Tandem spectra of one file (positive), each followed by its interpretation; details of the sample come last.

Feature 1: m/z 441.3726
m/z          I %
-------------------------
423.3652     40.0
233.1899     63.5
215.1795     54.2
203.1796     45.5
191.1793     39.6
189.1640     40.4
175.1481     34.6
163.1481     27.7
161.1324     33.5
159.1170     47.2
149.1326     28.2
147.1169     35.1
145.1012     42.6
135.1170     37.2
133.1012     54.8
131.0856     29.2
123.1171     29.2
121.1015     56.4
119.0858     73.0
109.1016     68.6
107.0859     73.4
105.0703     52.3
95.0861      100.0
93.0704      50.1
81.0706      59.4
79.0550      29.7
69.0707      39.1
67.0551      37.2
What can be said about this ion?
C30H52O4, seen as [M+H-2H2O]+. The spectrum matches Protopanaxatriol, CC(C)=CCCC(C)(O)C1CCC2(C)C1C(O)CC1C3(C)CCC(O)C(C)(C)C3C(O)CC12C (MSI level 2). Collision energy 27.5.
Fragment ions: m/z 67.0551 C5H7+; m/z 69.0707 C5H9+; m/z 79.0550 C6H7+; m/z 81.0706 C6H9+; m/z 93.0704 C7H9+; m/z 95.0861 C7H11+; m/z 105.0703 C8H9+; m/z 107.0859 C8H11+; m/z 109.1016 C8H13+; m/z 119.0858 C9H11+; m/z 121.1015 C9H13+; m/z 123.1171 C9H15+; m/z 131.0856 C10H11+; m/z 133.1012 C10H13+; m/z 135.1170 C10H15+; m/z 145.1012 C11H13+; m/z 147.1169 C11H15+; m/z 149.1326 C11H17+; m/z 159.1170 C12H15+; m/z 161.1324 C12H17+; m/z 163.1481 C12H19+; m/z 175.1481 C13H19+; m/z 189.1640 C14H21+; m/z 191.1793 C14H23+; m/z 203.1796 C15H23+; m/z 215.1795 C16H23+

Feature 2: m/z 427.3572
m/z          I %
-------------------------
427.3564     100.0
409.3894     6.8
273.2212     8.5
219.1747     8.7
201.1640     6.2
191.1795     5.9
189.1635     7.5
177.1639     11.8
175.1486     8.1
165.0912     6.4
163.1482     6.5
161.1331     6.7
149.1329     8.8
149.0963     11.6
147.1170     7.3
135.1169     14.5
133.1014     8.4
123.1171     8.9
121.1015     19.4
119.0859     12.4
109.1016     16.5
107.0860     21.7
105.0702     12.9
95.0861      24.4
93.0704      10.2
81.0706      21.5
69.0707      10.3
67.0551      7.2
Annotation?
Ion formula C29H47O2+; adduct and structure open. Collision energy 27.5.
Fragment ions: m/z 67.0551 C5H7+; m/z 69.0707 C5H9+; m/z 81.0706 C6H9+; m/z 93.0704 C7H9+; m/z 95.0861 C7H11+; m/z 105.0702 C8H9+; m/z 107.0860 C8H11+; m/z 109.1016 C8H13+; m/z 119.0859 C9H11+; m/z 121.1015 C9H13+; m/z 123.1171 C9H15+; m/z 133.1014 C10H13+; m/z 135.1169 C10H15+; m/z 147.1170 C11H15+; m/z 149.0963 C10H13O+; m/z 149.1329 C11H17+; m/z 161.1331 C12H17+; m/z 163.1482 C12H19+; m/z 165.0912 C10H13O2+; m/z 175.1486 C13H19+; m/z 177.1639 C13H21+; m/z 189.1635 C14H21+; m/z 191.1795 C14H23+; m/z 201.1640 C15H21+; m/z 219.1747 C15H23O+; m/z 273.2212 C19H29O+; m/z 427.3564 precursor

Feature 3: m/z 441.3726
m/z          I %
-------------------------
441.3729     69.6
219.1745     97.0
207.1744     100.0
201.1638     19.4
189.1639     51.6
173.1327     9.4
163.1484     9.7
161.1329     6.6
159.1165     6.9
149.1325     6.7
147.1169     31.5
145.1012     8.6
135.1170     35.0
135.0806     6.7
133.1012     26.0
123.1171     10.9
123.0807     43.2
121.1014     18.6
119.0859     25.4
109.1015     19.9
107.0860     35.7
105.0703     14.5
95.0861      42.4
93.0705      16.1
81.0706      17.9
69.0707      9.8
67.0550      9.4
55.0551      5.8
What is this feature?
Ion formula C30H49O2+; adduct and structure open. Collision energy 27.5.
Fragment ions: m/z 55.0551 C4H7+; m/z 67.0550 C5H7+; m/z 69.0707 C5H9+; m/z 81.0706 C6H9+; m/z 93.0705 C7H9+; m/z 95.0861 C7H11+; m/z 105.0703 C8H9+; m/z 107.0860 C8H11+; m/z 109.1015 C8H13+; m/z 119.0859 C9H11+; m/z 121.1014 C9H13+; m/z 123.0807 C8H11O+; m/z 123.1171 C9H15+; m/z 133.1012 C10H13+; m/z 135.0806 C9H11O+; m/z 135.1170 C10H15+; m/z 145.1012 C11H13+; m/z 147.1169 C11H15+; m/z 149.1325 C11H17+; m/z 159.1165 C12H15+; m/z 161.1329 C12H17+; m/z 163.1484 C12H19+; m/z 173.1327 C13H17+; m/z 189.1639 C14H21+; m/z 201.1638 C15H21+; m/z 207.1744 C14H23O+; m/z 219.1745 C15H23O+; m/z 441.3729 precursor

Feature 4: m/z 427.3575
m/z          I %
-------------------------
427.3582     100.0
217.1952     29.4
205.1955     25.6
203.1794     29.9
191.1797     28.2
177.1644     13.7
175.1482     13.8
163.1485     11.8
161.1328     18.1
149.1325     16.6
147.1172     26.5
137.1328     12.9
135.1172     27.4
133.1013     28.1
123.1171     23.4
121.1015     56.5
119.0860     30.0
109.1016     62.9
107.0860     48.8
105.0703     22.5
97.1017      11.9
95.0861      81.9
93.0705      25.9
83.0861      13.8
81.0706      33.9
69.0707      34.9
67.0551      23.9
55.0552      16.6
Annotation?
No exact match. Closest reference: Allobetulin, CC1(C)CCC23CCC4(C)C(CCC5C6(C)CCC(O)C(C)(C)C6CCC54C)C2C1OC3 ([M+H]+ 443.3884), shifted by -16.0313 (-CH4). (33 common, 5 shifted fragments) Formula C29H46O2, [M+H]+. Collision energy 27.5.
Fragment ions: m/z 55.0552 C4H7+; m/z 67.0551 C5H7+; m/z 69.0707 C5H9+; m/z 81.0706 C6H9+; m/z 83.0861 C6H11+; m/z 93.0705 C7H9+; m/z 95.0861 C7H11+; m/z 97.1017 C7H13+; m/z 105.0703 C8H9+; m/z 107.0860 C8H11+; m/z 109.1016 C8H13+; m/z 119.0860 C9H11+; m/z 121.1015 C9H13+; m/z 123.1171 C9H15+; m/z 133.1013 C10H13+; m/z 135.1172 C10H15+; m/z 137.1328 C10H17+; m/z 147.1172 C11H15+; m/z 149.1325 C11H17+; m/z 161.1328 C12H17+; m/z 163.1485 C12H19+; m/z 175.1482 C13H19+; m/z 177.1644 C13H21+; m/z 191.1797 C14H23+; m/z 203.1794 C15H23+; m/z 205.1955 C15H25+; m/z 217.1952 C16H25+; m/z 427.3582 precursor

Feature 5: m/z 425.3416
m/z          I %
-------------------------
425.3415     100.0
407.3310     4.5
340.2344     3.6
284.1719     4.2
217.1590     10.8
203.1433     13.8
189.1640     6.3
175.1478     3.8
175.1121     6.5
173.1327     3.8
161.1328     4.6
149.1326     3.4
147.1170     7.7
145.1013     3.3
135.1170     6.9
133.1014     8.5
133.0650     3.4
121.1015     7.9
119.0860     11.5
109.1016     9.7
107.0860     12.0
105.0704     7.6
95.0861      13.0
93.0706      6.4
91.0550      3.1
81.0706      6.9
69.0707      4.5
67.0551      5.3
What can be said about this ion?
Likely formula C29H44O2 ([M+H]+, ion C29H45O2+). Collision energy 27.5.
Fragment ions: m/z 67.0551 C5H7+; m/z 69.0707 C5H9+; m/z 81.0706 C6H9+; m/z 91.0550 C7H7+; m/z 93.0706 C7H9+; m/z 95.0861 C7H11+; m/z 105.0704 C8H9+; m/z 107.0860 C8H11+; m/z 109.1016 C8H13+; m/z 119.0860 C9H11+; m/z 121.1015 C9H13+; m/z 133.0650 C9H9O+; m/z 133.1014 C10H13+; m/z 135.1170 C10H15+; m/z 145.1013 C11H13+; m/z 147.1170 C11H15+; m/z 149.1326 C11H17+; m/z 161.1328 C12H17+; m/z 173.1327 C13H17+; m/z 175.1121 C12H15O+; m/z 175.1478 C13H19+; m/z 189.1640 C14H21+; m/z 203.1433 C14H19O+; m/z 217.1590 C15H21O+; m/z 407.3310 C29H43O+; m/z 425.3415 precursor

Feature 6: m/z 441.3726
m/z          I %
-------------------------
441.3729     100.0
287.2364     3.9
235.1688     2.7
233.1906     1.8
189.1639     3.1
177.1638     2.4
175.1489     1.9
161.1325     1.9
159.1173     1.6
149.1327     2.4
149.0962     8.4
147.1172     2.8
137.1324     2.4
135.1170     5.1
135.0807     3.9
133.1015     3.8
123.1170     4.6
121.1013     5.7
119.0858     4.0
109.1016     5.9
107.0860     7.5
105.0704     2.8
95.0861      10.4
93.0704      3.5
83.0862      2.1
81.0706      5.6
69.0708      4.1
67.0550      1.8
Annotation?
Likely formula C30H48O2 ([M+H]+, ion C30H49O2+). Class: Prenol lipids. Collision energy 27.5.
Candidates for C30H48O2 [M+H]+, with the chance of each: allobetulone, CC1(C)CCC23CCC4(C)C(CCC5C6(C)CCC(=O)C(C)(C)C6CCC54C)C2C1OC3: 8%; Canophyllal, CC1C(=O)CCC2C1(C)CCC1C2(C)CCC2(C)C3CC(C)(C)CCC3(C=O)CCC12C: 6%; something else: 86%
Fragment ions: m/z 67.0550 C5H7+; m/z 69.0708 C5H9+; m/z 81.0706 C6H9+; m/z 83.0862 C6H11+; m/z 93.0704 C7H9+; m/z 95.0861 C7H11+; m/z 105.0704 C8H9+; m/z 107.0860 C8H11+; m/z 109.1016 C8H13+; m/z 119.0858 C9H11+; m/z 121.1013 C9H13+; m/z 123.1170 C9H15+; m/z 133.1015 C10H13+; m/z 135.0807 C9H11O+; m/z 135.1170 C10H15+; m/z 137.1324 C10H17+; m/z 147.1172 C11H15+; m/z 149.0962 C10H13O+; m/z 149.1327 C11H17+; m/z 159.1173 C12H15+; m/z 161.1325 C12H17+; m/z 175.1489 C13H19+; m/z 177.1638 C13H21+; m/z 189.1639 C14H21+; m/z 233.1906 C16H25O+; m/z 235.1688 C15H23O2+; m/z 441.3729 precursor

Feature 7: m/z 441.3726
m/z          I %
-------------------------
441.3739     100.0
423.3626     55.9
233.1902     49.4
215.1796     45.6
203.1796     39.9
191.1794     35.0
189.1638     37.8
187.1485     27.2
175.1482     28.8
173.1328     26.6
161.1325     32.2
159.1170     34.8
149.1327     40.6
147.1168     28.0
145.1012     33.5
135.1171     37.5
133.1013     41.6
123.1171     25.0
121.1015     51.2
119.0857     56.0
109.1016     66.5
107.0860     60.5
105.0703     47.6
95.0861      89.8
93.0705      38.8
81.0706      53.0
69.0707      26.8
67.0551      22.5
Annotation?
Ion formula C30H49O2+; adduct and structure open. Class: Prenol lipids. Collision energy 27.5.
Fragment ions: m/z 67.0551 C5H7+; m/z 69.0707 C5H9+; m/z 81.0706 C6H9+; m/z 93.0705 C7H9+; m/z 95.0861 C7H11+; m/z 105.0703 C8H9+; m/z 107.0860 C8H11+; m/z 109.1016 C8H13+; m/z 119.0857 C9H11+; m/z 121.1015 C9H13+; m/z 123.1171 C9H15+; m/z 133.1013 C10H13+; m/z 135.1171 C10H15+; m/z 145.1012 C11H13+; m/z 147.1168 C11H15+; m/z 149.1327 C11H17+; m/z 159.1170 C12H15+; m/z 161.1325 C12H17+; m/z 173.1328 C13H17+; m/z 175.1482 C13H19+; m/z 187.1485 C14H19+; m/z 189.1638 C14H21+; m/z 191.1794 C14H23+; m/z 203.1796 C15H23+; m/z 215.1796 C16H23+; m/z 233.1902 C16H25O+; m/z 423.3626 C30H47O+; m/z 441.3739 precursor

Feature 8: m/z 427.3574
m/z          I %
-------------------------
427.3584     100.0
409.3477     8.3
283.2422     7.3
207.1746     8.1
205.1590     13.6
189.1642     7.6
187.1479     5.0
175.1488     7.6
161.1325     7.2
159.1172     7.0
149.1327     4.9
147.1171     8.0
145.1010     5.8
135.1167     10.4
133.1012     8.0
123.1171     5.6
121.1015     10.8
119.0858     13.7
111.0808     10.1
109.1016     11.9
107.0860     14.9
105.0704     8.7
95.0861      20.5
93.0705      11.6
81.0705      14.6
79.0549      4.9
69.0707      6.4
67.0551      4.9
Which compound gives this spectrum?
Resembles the [M+H]+ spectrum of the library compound (CC(=CCCC(C)C1CCC2(C)C3=CCC4C(C)(C)C(=O)CCC4(C)C3CCC12C)C(=O)O, m/z 455.3520); the precursor differs by -CO. (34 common, 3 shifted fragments) Ion C29H47O2+, neutral C29H46O2. The scaffold is a hypothesis. Collision energy 27.5.
Fragment ions: m/z 67.0551 C5H7+; m/z 69.0707 C5H9+; m/z 79.0549 C6H7+; m/z 81.0705 C6H9+; m/z 93.0705 C7H9+; m/z 95.0861 C7H11+; m/z 105.0704 C8H9+; m/z 107.0860 C8H11+; m/z 109.1016 C8H13+; m/z 111.0808 C7H11O+; m/z 119.0858 C9H11+; m/z 121.1015 C9H13+; m/z 123.1171 C9H15+; m/z 133.1012 C10H13+; m/z 135.1167 C10H15+; m/z 145.1010 C11H13+; m/z 147.1171 C11H15+; m/z 149.1327 C11H17+; m/z 159.1172 C12H15+; m/z 161.1325 C12H17+; m/z 175.1488 C13H19+; m/z 187.1479 C14H19+; m/z 189.1642 C14H21+; m/z 205.1590 C14H21O+; m/z 207.1746 C14H23O+; m/z 409.3477 C29H45O+; m/z 427.3584 precursor

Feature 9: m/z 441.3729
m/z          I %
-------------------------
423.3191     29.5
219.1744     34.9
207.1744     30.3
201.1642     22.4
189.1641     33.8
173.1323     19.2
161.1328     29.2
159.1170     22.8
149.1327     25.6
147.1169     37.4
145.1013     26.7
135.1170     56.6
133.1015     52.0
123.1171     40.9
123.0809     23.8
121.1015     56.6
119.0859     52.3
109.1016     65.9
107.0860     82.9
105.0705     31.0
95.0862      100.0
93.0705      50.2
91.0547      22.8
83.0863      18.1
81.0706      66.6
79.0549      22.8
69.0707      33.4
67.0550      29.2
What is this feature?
Ion formula C30H49O2+; adduct and structure open. Collision energy 27.5.
Candidates for C30H48O2 [M+H]+, with the chance of each: allobetulone, CC1(C)CCC23CCC4(C)C(CCC5C6(C)CCC(=O)C(C)(C)C6CCC54C)C2C1OC3: 8%; Betulinaldehyde, C=C(C)C1CCC2(C=O)CCC3(C)C(CCC4C5(C)CCC(O)C(C)(C)C5CCC43C)C12: 4%; CC1(C)CCC23CCC4(C)C(CCC5C6(C)C(=O)CCC(C)(C)C6CCC54C)C2C1OC3: 4%; C=C(C=O)C1CCC2(C)CCC3(C)C(CCC4C5(C)CCC(O)C(C)(C)C5CCC43C)C12: 3%; something else: 81%
Fragment ions: m/z 67.0550 C5H7+; m/z 69.0707 C5H9+; m/z 79.0549 C6H7+; m/z 81.0706 C6H9+; m/z 83.0863 C6H11+; m/z 91.0547 C7H7+; m/z 93.0705 C7H9+; m/z 95.0862 C7H11+; m/z 105.0705 C8H9+; m/z 107.0860 C8H11+; m/z 109.1016 C8H13+; m/z 119.0859 C9H11+; m/z 121.1015 C9H13+; m/z 123.0809 C8H11O+; m/z 123.1171 C9H15+; m/z 133.1015 C10H13+; m/z 135.1170 C10H15+; m/z 145.1013 C11H13+; m/z 147.1169 C11H15+; m/z 149.1327 C11H17+; m/z 159.1170 C12H15+; m/z 161.1328 C12H17+; m/z 173.1323 C13H17+; m/z 189.1641 C14H21+; m/z 201.1642 C15H21+; m/z 207.1744 C14H23O+; m/z 219.1744 C15H23O+

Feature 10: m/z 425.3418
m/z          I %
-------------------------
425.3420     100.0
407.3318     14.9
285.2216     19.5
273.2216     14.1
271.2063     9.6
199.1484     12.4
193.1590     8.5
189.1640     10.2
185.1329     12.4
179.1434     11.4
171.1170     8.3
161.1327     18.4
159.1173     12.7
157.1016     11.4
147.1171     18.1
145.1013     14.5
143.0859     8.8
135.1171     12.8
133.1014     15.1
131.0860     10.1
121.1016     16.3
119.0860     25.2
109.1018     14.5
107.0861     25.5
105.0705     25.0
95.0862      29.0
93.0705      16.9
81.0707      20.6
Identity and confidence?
Ion formula C29H45O2+; adduct and structure open. Collision energy 27.5.
Fragment ions: m/z 81.0707 C6H9+; m/z 93.0705 C7H9+; m/z 95.0862 C7H11+; m/z 105.0705 C8H9+; m/z 107.0861 C8H11+; m/z 109.1018 C8H13+; m/z 119.0860 C9H11+; m/z 121.1016 C9H13+; m/z 131.0860 C10H11+; m/z 133.1014 C10H13+; m/z 135.1171 C10H15+; m/z 143.0859 C11H11+; m/z 145.1013 C11H13+; m/z 147.1171 C11H15+; m/z 157.1016 C12H13+; m/z 159.1173 C12H15+; m/z 161.1327 C12H17+; m/z 171.1170 C13H15+; m/z 179.1434 C12H19O+; m/z 185.1329 C14H17+; m/z 189.1640 C14H21+; m/z 193.1590 C13H21O+; m/z 199.1484 C15H19+; m/z 271.2063 C19H27O+; m/z 273.2216 C19H29O+; m/z 285.2216 C20H29O+; m/z 407.3318 C29H43O+; m/z 425.3420 precursor

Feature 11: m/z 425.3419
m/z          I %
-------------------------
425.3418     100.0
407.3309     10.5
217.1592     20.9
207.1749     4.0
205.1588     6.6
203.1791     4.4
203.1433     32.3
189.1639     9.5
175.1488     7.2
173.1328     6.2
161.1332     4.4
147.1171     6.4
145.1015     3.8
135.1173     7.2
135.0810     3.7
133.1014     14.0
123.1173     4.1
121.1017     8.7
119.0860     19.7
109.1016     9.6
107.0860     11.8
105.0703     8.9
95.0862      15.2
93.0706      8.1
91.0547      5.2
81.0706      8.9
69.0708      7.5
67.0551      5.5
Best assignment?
Ion formula C29H45O2+; adduct and structure open. Collision energy 27.5.
Fragment ions: m/z 67.0551 C5H7+; m/z 69.0708 C5H9+; m/z 81.0706 C6H9+; m/z 91.0547 C7H7+; m/z 93.0706 C7H9+; m/z 95.0862 C7H11+; m/z 105.0703 C8H9+; m/z 107.0860 C8H11+; m/z 109.1016 C8H13+; m/z 119.0860 C9H11+; m/z 121.1017 C9H13+; m/z 123.1173 C9H15+; m/z 133.1014 C10H13+; m/z 135.0810 C9H11O+; m/z 135.1173 C10H15+; m/z 145.1015 C11H13+; m/z 147.1171 C11H15+; m/z 161.1332 C12H17+; m/z 173.1328 C13H17+; m/z 175.1488 C13H19+; m/z 189.1639 C14H21+; m/z 203.1433 C14H19O+; m/z 203.1791 C15H23+; m/z 205.1588 C14H21O+; m/z 207.1749 C14H23O+; m/z 217.1592 C15H21O+; m/z 407.3309 C29H43O+; m/z 425.3418 precursor

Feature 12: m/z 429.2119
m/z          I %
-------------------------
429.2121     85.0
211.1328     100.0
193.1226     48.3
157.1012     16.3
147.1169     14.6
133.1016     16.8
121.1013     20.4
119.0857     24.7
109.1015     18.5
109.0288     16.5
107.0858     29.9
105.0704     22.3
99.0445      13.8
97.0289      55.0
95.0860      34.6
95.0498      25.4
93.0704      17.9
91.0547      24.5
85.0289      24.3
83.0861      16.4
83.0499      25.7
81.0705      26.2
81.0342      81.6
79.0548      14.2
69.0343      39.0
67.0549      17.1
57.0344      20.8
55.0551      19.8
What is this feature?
Ion formula C21H33O9+; adduct and structure open. Collision energy 27.5.
Fragment ions: m/z 55.0551 C4H7+; m/z 57.0344 C3H5O+; m/z 67.0549 C5H7+; m/z 69.0343 C4H5O+; m/z 79.0548 C6H7+; m/z 81.0342 C5H5O+; m/z 81.0705 C6H9+; m/z 83.0499 C5H7O+; m/z 83.0861 C6H11+; m/z 85.0289 C4H5O2+; m/z 91.0547 C7H7+; m/z 93.0704 C7H9+; m/z 95.0498 C6H7O+; m/z 95.0860 C7H11+; m/z 97.0289 C5H5O2+; m/z 99.0445 C5H7O2+; m/z 105.0704 C8H9+; m/z 107.0858 C8H11+; m/z 109.0288 C6H5O2+; m/z 109.1015 C8H13+; m/z 119.0857 C9H11+; m/z 121.1013 C9H13+; m/z 133.1016 C10H13+; m/z 147.1169 C11H15+; m/z 157.1012 C12H13+; m/z 193.1226 C12H17O2+; m/z 211.1328 C12H19O3+; m/z 429.2121 precursor

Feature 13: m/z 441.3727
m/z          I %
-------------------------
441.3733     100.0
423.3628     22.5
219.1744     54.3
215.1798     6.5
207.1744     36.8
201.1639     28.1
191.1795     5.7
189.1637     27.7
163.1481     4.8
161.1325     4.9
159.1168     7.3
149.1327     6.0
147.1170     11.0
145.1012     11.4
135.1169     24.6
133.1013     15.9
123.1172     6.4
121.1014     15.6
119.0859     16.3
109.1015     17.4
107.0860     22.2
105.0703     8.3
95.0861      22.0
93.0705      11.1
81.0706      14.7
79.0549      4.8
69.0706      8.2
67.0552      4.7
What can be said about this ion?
Ion formula C30H49O2+; adduct and structure open. Collision energy 27.5.
Fragment ions: m/z 67.0552 C5H7+; m/z 69.0706 C5H9+; m/z 79.0549 C6H7+; m/z 81.0706 C6H9+; m/z 93.0705 C7H9+; m/z 95.0861 C7H11+; m/z 105.0703 C8H9+; m/z 107.0860 C8H11+; m/z 109.1015 C8H13+; m/z 119.0859 C9H11+; m/z 121.1014 C9H13+; m/z 123.1172 C9H15+; m/z 133.1013 C10H13+; m/z 135.1169 C10H15+; m/z 145.1012 C11H13+; m/z 147.1170 C11H15+; m/z 149.1327 C11H17+; m/z 159.1168 C12H15+; m/z 161.1325 C12H17+; m/z 163.1481 C12H19+; m/z 189.1637 C14H21+; m/z 191.1795 C14H23+; m/z 201.1639 C15H21+; m/z 207.1744 C14H23O+; m/z 215.1798 C16H23+; m/z 219.1744 C15H23O+; m/z 423.3628 C30H47O+; m/z 441.3733 precursor

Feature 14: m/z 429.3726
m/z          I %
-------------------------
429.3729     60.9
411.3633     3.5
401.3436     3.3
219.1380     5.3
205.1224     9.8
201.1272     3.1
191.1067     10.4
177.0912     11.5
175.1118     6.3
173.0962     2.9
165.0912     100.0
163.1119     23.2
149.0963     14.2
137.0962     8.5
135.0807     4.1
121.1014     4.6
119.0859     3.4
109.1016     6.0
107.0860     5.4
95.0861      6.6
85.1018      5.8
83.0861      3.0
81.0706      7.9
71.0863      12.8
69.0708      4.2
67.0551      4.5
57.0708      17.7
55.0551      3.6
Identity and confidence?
Ion formula C29H49O2+; adduct and structure open. Collision energy 27.5.
Fragment ions: m/z 57.0708 C4H9+; m/z 67.0551 C5H7+; m/z 69.0708 C5H9+; m/z 71.0863 C5H11+; m/z 81.0706 C6H9+; m/z 85.1018 C6H13+; m/z 95.0861 C7H11+; m/z 107.0860 C8H11+; m/z 109.1016 C8H13+; m/z 121.1014 C9H13+; m/z 135.0807 C9H11O+; m/z 137.0962 C9H13O+; m/z 149.0963 C10H13O+; m/z 163.1119 C11H15O+; m/z 165.0912 C10H13O2+; m/z 175.1118 C12H15O+; m/z 177.0912 C11H13O2+; m/z 191.1067 C12H15O2+; m/z 205.1224 C13H17O2+; m/z 219.1380 C14H19O2+; m/z 429.3729 precursor

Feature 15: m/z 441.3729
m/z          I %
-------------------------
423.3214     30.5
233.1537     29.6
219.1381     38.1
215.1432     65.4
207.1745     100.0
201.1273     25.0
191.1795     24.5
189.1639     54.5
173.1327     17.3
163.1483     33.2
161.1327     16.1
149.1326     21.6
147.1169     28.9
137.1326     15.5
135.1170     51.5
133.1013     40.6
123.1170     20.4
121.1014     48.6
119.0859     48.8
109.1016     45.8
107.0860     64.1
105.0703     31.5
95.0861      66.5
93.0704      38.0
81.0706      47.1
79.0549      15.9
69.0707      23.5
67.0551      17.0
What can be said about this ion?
Ion formula C30H49O2+; adduct and structure open. Collision energy 27.5.
Fragment ions: m/z 67.0551 C5H7+; m/z 69.0707 C5H9+; m/z 79.0549 C6H7+; m/z 81.0706 C6H9+; m/z 93.0704 C7H9+; m/z 95.0861 C7H11+; m/z 105.0703 C8H9+; m/z 107.0860 C8H11+; m/z 109.1016 C8H13+; m/z 119.0859 C9H11+; m/z 121.1014 C9H13+; m/z 123.1170 C9H15+; m/z 133.1013 C10H13+; m/z 135.1170 C10H15+; m/z 137.1326 C10H17+; m/z 147.1169 C11H15+; m/z 149.1326 C11H17+; m/z 161.1327 C12H17+; m/z 163.1483 C12H19+; m/z 173.1327 C13H17+; m/z 189.1639 C14H21+; m/z 191.1795 C14H23+; m/z 201.1273 C14H17O+; m/z 207.1745 C14H23O+; m/z 215.1432 C15H19O+; m/z 219.1381 C14H19O2+; m/z 233.1537 C15H21O2+

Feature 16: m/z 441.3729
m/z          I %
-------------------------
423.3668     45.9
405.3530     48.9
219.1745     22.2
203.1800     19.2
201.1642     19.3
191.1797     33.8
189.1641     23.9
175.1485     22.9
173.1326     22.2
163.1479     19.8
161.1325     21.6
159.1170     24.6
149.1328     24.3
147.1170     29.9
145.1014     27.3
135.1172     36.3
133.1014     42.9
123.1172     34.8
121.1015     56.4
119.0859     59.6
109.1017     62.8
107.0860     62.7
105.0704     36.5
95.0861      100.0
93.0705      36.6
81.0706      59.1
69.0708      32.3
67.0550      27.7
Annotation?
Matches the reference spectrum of Protopanaxatriol. Formula C30H52O4, ion [M+H-2H2O]+, structure OC1CCC2(C)C(C(O)CC3(C)C2CC(O)C2C(C(C)(O)CCC=C(C)C)CCC23C)C1(C)C. Collision energy 27.5.
Fragment ions: m/z 67.0550 C5H7+; m/z 69.0708 C5H9+ (*CC=C(C)C); m/z 81.0706 C6H9+; m/z 93.0705 C7H9+; m/z 95.0861 C7H11+; m/z 105.0704 C8H9+; m/z 107.0860 C8H11+; m/z 109.1017 C8H13+; m/z 119.0859 C9H11+; m/z 121.1015 C9H13+; m/z 123.1172 C9H15+; m/z 133.1014 C10H13+; m/z 135.1172 C10H15+; m/z 145.1014 C11H13+; m/z 147.1170 C11H15+; m/z 149.1328 C11H17+; m/z 159.1170 C12H15+; m/z 161.1325 C12H17+; m/z 163.1479 C12H19+; m/z 173.1326 C13H17+; m/z 175.1485 C13H19+; m/z 189.1641 C14H21+; m/z 191.1797 C14H23+; m/z 201.1642 C15H21+; m/z 203.1800 C15H23+; m/z 405.3530 C30H45+

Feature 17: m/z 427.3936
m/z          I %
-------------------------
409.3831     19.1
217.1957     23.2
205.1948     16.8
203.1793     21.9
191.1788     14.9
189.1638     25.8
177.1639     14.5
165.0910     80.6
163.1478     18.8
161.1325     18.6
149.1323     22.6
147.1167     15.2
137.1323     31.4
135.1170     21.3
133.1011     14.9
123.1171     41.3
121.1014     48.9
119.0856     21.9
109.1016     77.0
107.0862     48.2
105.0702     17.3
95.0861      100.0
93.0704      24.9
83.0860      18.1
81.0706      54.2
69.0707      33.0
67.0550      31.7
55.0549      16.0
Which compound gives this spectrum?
Likely formula C30H50O ([M+H]+, ion C30H51O+). Collision energy 27.5.
Candidates for C30H50O [M+H]+, with the chance of each: Friedelin, CC1C(=O)CCC2C1(C)CCC1C2(C)CCC2(C)C3CC(C)(C)CCC3(C)CCC12C: 48%; Germanicol, CC1(C)C=C2C3CCC4C5(C)CCC(O)C(C)(C)C5CCC4(C)C3(C)CCC2(C)CC1: 8%; CC1C(=O)CCC2C1(C)CCC1(C)C3(C)CCC4(C)CCC(C)(C)CC4C3CCC21C: 5%; CC1CC(C)(C)CC2C1CCC1(C)C3CCC4(C)C(C)C(=O)CCC4C3(C)CCC21C: 3%; something else: 36%
Fragment ions: m/z 55.0549 C4H7+; m/z 67.0550 C5H7+; m/z 69.0707 C5H9+; m/z 81.0706 C6H9+; m/z 83.0860 C6H11+; m/z 93.0704 C7H9+; m/z 95.0861 C7H11+; m/z 105.0702 C8H9+; m/z 107.0862 C8H11+; m/z 109.1016 C8H13+; m/z 119.0856 C9H11+; m/z 121.1014 C9H13+; m/z 123.1171 C9H15+; m/z 133.1011 C10H13+; m/z 135.1170 C10H15+; m/z 137.1323 C10H17+; m/z 147.1167 C11H15+; m/z 149.1323 C11H17+; m/z 161.1325 C12H17+; m/z 163.1478 C12H19+; m/z 177.1639 C13H21+; m/z 189.1638 C14H21+; m/z 203.1793 C15H23+; m/z 205.1948 C15H25+; m/z 217.1957 C16H25+; m/z 409.3831 C30H49+

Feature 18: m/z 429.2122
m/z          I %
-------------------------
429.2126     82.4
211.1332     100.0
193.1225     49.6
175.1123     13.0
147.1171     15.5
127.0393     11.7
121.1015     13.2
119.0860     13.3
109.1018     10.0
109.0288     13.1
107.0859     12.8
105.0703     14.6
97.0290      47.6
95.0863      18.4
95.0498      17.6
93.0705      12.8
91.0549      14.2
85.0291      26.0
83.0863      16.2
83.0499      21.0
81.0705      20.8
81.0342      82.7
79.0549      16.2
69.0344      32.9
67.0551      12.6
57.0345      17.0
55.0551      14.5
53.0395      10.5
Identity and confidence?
Ion formula C21H33O9+; adduct and structure open. Collision energy 27.5.
Fragment ions: m/z 53.0395 C4H5+; m/z 55.0551 C4H7+; m/z 57.0345 C3H5O+; m/z 67.0551 C5H7+; m/z 69.0344 C4H5O+; m/z 79.0549 C6H7+; m/z 81.0342 C5H5O+; m/z 81.0705 C6H9+; m/z 83.0499 C5H7O+; m/z 83.0863 C6H11+; m/z 85.0291 C4H5O2+; m/z 91.0549 C7H7+; m/z 93.0705 C7H9+; m/z 95.0498 C6H7O+; m/z 95.0863 C7H11+; m/z 97.0290 C5H5O2+; m/z 105.0703 C8H9+; m/z 107.0859 C8H11+; m/z 109.0288 C6H5O2+; m/z 109.1018 C8H13+; m/z 119.0860 C9H11+; m/z 121.1015 C9H13+; m/z 127.0393 C6H7O3+; m/z 147.1171 C11H15+; m/z 175.1123 C12H15O+; m/z 193.1225 C12H17O2+; m/z 211.1332 C12H19O3+; m/z 429.2126 precursor

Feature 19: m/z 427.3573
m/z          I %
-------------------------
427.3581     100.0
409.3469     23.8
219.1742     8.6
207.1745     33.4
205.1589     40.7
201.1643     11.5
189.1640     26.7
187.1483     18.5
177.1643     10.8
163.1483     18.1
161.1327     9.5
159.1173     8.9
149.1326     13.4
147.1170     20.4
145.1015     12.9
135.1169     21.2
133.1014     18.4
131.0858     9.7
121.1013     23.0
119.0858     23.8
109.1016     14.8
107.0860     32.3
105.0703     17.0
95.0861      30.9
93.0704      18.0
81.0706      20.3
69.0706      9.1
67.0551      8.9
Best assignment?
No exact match. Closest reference: a known compound, CC(=CCCC(C)C1CCC2(C)C3=CCC4C(C)(C)C(=O)CCC4(C)C3CCC12C)C(=O)O ([M+H]+ 455.3520), shifted by -27.9949 (-CO). (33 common, 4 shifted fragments) Formula C29H46O2, [M+H]+. The scaffold is a hypothesis. Collision energy 27.5.
Fragment ions: m/z 67.0551 C5H7+; m/z 69.0706 C5H9+; m/z 81.0706 C6H9+; m/z 93.0704 C7H9+; m/z 95.0861 C7H11+; m/z 105.0703 C8H9+; m/z 107.0860 C8H11+; m/z 109.1016 C8H13+; m/z 119.0858 C9H11+; m/z 121.1013 C9H13+; m/z 131.0858 C10H11+; m/z 133.1014 C10H13+; m/z 135.1169 C10H15+; m/z 145.1015 C11H13+; m/z 147.1170 C11H15+; m/z 149.1326 C11H17+; m/z 159.1173 C12H15+; m/z 161.1327 C12H17+; m/z 163.1483 C12H19+; m/z 177.1643 C13H21+; m/z 187.1483 C14H19+; m/z 189.1640 C14H21+; m/z 201.1643 C15H21+; m/z 205.1589 C14H21O+; m/z 207.1745 C14H23O+; m/z 219.1742 C15H23O+; m/z 409.3469 C29H45O+; m/z 427.3581 precursor

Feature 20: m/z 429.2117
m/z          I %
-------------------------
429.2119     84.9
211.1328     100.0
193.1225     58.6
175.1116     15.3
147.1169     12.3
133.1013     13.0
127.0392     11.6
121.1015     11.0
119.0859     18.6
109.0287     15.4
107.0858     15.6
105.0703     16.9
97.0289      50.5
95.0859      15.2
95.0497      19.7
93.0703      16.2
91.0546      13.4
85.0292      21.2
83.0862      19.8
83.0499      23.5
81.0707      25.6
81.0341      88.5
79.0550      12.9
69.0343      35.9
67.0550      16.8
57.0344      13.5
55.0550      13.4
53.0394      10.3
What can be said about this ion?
Ion formula C21H33O9+; adduct and structure open. Collision energy 27.5.
Fragment ions: m/z 53.0394 C4H5+; m/z 55.0550 C4H7+; m/z 57.0344 C3H5O+; m/z 67.0550 C5H7+; m/z 69.0343 C4H5O+; m/z 79.0550 C6H7+; m/z 81.0341 C5H5O+; m/z 81.0707 C6H9+; m/z 83.0499 C5H7O+; m/z 83.0862 C6H11+; m/z 85.0292 C4H5O2+; m/z 91.0546 C7H7+; m/z 93.0703 C7H9+; m/z 95.0497 C6H7O+; m/z 95.0859 C7H11+; m/z 97.0289 C5H5O2+; m/z 105.0703 C8H9+; m/z 107.0858 C8H11+; m/z 109.0287 C6H5O2+; m/z 119.0859 C9H11+; m/z 121.1015 C9H13+; m/z 127.0392 C6H7O3+; m/z 133.1013 C10H13+; m/z 147.1169 C11H15+; m/z 175.1116 C12H15O+; m/z 193.1225 C12H17O2+; m/z 211.1328 C12H19O3+; m/z 429.2119 precursor

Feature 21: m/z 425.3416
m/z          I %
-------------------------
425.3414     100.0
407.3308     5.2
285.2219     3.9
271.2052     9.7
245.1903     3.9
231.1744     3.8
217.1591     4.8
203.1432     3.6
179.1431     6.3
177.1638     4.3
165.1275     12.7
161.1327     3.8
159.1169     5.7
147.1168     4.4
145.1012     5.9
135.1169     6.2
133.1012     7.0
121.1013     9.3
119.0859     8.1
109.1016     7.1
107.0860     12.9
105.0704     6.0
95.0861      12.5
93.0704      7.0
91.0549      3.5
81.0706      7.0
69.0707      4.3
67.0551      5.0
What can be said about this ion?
Ion formula C29H45O2+; adduct and structure open. Collision energy 27.5.
Fragment ions: m/z 67.0551 C5H7+; m/z 69.0707 C5H9+; m/z 81.0706 C6H9+; m/z 91.0549 C7H7+; m/z 93.0704 C7H9+; m/z 95.0861 C7H11+; m/z 105.0704 C8H9+; m/z 107.0860 C8H11+; m/z 109.1016 C8H13+; m/z 119.0859 C9H11+; m/z 121.1013 C9H13+; m/z 133.1012 C10H13+; m/z 135.1169 C10H15+; m/z 145.1012 C11H13+; m/z 147.1168 C11H15+; m/z 159.1169 C12H15+; m/z 161.1327 C12H17+; m/z 165.1275 C11H17O+; m/z 177.1638 C13H21+; m/z 179.1431 C12H19O+; m/z 203.1432 C14H19O+; m/z 217.1591 C15H21O+; m/z 231.1744 C16H23O+; m/z 245.1903 C17H25O+; m/z 271.2052 C19H27O+; m/z 285.2219 C20H29O+; m/z 407.3308 C29H43O+; m/z 425.3414 precursor

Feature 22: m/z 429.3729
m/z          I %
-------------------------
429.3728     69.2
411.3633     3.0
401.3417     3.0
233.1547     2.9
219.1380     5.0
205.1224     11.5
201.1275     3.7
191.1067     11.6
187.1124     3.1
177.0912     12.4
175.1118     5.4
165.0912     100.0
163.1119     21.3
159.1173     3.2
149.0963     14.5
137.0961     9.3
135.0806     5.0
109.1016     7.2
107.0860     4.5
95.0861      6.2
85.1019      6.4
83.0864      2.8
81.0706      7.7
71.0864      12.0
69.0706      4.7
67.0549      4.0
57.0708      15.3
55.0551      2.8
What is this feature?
Ion formula C29H49O2+; adduct and structure open. Collision energy 27.5.
Candidates, with the chance of each: Cc1c(C)c2c(c(C)c1O)C=CC(C)(CCCC(C)CCCC(C)CCCC(C)C)O2 as [M+H]+: 12%; Tocopherylquinone, CC1=C(C)C(=O)C(CCC(C)(O)CCCC(C)CCCC(C)CCCC(C)C)=C(C)C1=O as [M+H-H2O]+: 9%; Cc1c(C)c2c(c(C)c1O)CCC(C)(CCCC(C)CCCC(C)CCCC(C)(C)O)O2 as [M+H-H2O]+: 4%; 13-hydroxy-alpha-tocopherol, Cc1c(C)c2c(c(C)c1O)CCC(C)(CCCC(C)CCCC(C)CCCC(C)CO)O2 as [M+H-H2O]+: 3%; something else: 72%
Fragment ions: m/z 57.0708 C4H9+; m/z 67.0549 C5H7+; m/z 69.0706 C5H9+; m/z 71.0864 C5H11+; m/z 81.0706 C6H9+; m/z 85.1019 C6H13+; m/z 95.0861 C7H11+; m/z 107.0860 C8H11+; m/z 109.1016 C8H13+; m/z 135.0806 C9H11O+; m/z 137.0961 C9H13O+; m/z 149.0963 C10H13O+; m/z 163.1119 C11H15O+; m/z 165.0912 C10H13O2+; m/z 175.1118 C12H15O+; m/z 177.0912 C11H13O2+; m/z 191.1067 C12H15O2+; m/z 205.1224 C13H17O2+; m/z 219.1380 C14H19O2+; m/z 429.3728 precursor

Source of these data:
Study organism: Camellia sinensis
Instrument: Q Exactive
Data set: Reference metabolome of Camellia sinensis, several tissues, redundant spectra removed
